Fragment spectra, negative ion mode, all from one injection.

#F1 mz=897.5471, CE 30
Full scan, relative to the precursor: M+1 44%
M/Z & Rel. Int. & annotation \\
897.5532 & 1000 & C48H82O13P- precursor \\
241.0133 & 267 &  \\
295.2644 & 161 & C19H35O2- \\
303.2344 & 159 &  \\
301.2183 & 141 & C20H29O2- \\
141.0168 & 141 &  \\
849.1909 & 96 &  \\
120.9337 & 95 &  \\
297.2810 & 92 &  \\
253.9143 & 76 &  \\
Call: Fragments are those of a phosphatidylinositol. Mass fits PI 39:5, C48H83O13P, as [M-H]-. Retention time: 599 s.

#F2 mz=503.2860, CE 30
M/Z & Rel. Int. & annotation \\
59.0138 & 1000 & C2H3O2- \\
162.0724 & 252 &  \\
112.9879 & 245 & C4HO4- \\
89.8749 & 229 &  \\
69.0425 & 224 &  \\
Call: Composition C25H43O10-; not identified further. This ion alone may not settle the call. Confidence 0.90. Retention time: 608 s.

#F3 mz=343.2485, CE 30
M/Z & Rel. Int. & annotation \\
59.0138 & 1000 & C2H3O2- \\
343.2514 & 365 & C19H35O5- precursor \\
113.0619 & 306 &  \\
87.0086 & 304 & C3H3O3- \\
263.1178 & 224 &  \\
322.3851 & 207 &  \\
107.1244 & 202 &  \\
177.9786 & 201 &  \\
Call: Composition C19H35O5-; not identified further. This ion alone may not settle the call. Confidence 0.97. Retention time: 611 s.

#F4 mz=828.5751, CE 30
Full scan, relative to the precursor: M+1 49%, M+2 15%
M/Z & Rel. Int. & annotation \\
265.2174 & 1000 & C17H29O2- \\
279.2331 & 708 & C18H31O2- \\
305.2487 & 645 & C20H33O2- \\
754.5397 & 544 & C42H77NO8P- (loss of C3H6O2) \\
267.2330 & 497 & C17H31O2- \\
281.2487 & 486 & C18H33O2- \\
241.2173 & 278 & C15H29O2- \\
755.5432 & 91 &  \\
168.0429 & 84 & C4H11NO4P- \\
266.2204 & 62 &  \\
224.0696 & 59 & C7H15NO5P- \\
280.2362 & 53 &  \\
306.2513 & 47 &  \\
Call: phosphatidylcholine; PC 35:3; C43H80NO8P; [M+CH3COO]-. Sum composition; the individual chains are not resolved. Retention time: 616 s.

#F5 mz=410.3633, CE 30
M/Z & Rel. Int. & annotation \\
382.3688 & 1000 & C24H48NO2- (loss of CO) \\
337.3484 & 522 & C23H45O- (loss of C2H3NO2) \\
124.8277 & 350 &  \\
194.1624 & 311 &  \\
64.0781 & 276 &  \\
Call: Composition C25H48NO3-; not identified further. Confidence 0.95. Retention time: 617 s.

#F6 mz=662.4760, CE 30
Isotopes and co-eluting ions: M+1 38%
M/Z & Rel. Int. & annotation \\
241.2173 & 1000 & C15H29O2- \\
662.4745 & 103 & C35H69NO8P- precursor \\
242.2215 & 65 &  \\
Call: Lipid PE 30:0 (C35H70NO8P, [M-H]-); chains and positions are not fixed. Confidence 0.99. Retention time: 621 s.

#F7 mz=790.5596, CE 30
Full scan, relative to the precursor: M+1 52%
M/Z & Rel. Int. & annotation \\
267.2328 & 1000 & C17H31O2- \\
241.2172 & 771 & C15H29O2- \\
281.2485 & 464 & C18H33O2- \\
716.5234 & 462 & C39H75NO8P- (loss of C3H6O2) \\
227.2016 & 171 & C14H27O2- \\
717.5274 & 77 &  \\
268.2364 & 64 &  \\
168.0430 & 50 & C4H11NO4P- \\
466.2938 & 45 & C22H45NO7P- \\
242.2207 & 44 &  \\
Call: PC 15:0_17:1, C40H78NO8P, [M+CH3COO]-; phosphatidylcholine by its class-specific fragments. Retention time: 636 s.

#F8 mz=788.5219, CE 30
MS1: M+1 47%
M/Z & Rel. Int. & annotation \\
301.2174 & 1000 & C20H29O2- \\
307.2645 & 706 & C20H35O2- \\
257.2275 & 137 & C19H29- \\
788.5231 & 105 & C45H75NO8P- precursor \\
504.3122 & 101 &  \\
203.1806 & 80 & C15H23- \\
140.0115 & 65 & C2H7NO4P- \\
234.2876 & 59 &  \\
303.2375 & 59 &  \\
308.2725 & 57 &  \\
262.2759 & 52 &  \\
137.1640 & 51 &  \\
Call: Lipid: PE 20:2_20:5 (C45H76NO8P, [M-H]-). Retention time: 638 s.

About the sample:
Species: Caenorhabditis elegans
MS platform: Thermo Orbitrap ID-X Tribrid
Method: negative mode lipidomics, C18
Time: day 1 adult
Genotype: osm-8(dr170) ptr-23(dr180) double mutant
Material: whole worms (day 1 adults)
Medium: NGM plates with OP50, 51 mM NaCl
Run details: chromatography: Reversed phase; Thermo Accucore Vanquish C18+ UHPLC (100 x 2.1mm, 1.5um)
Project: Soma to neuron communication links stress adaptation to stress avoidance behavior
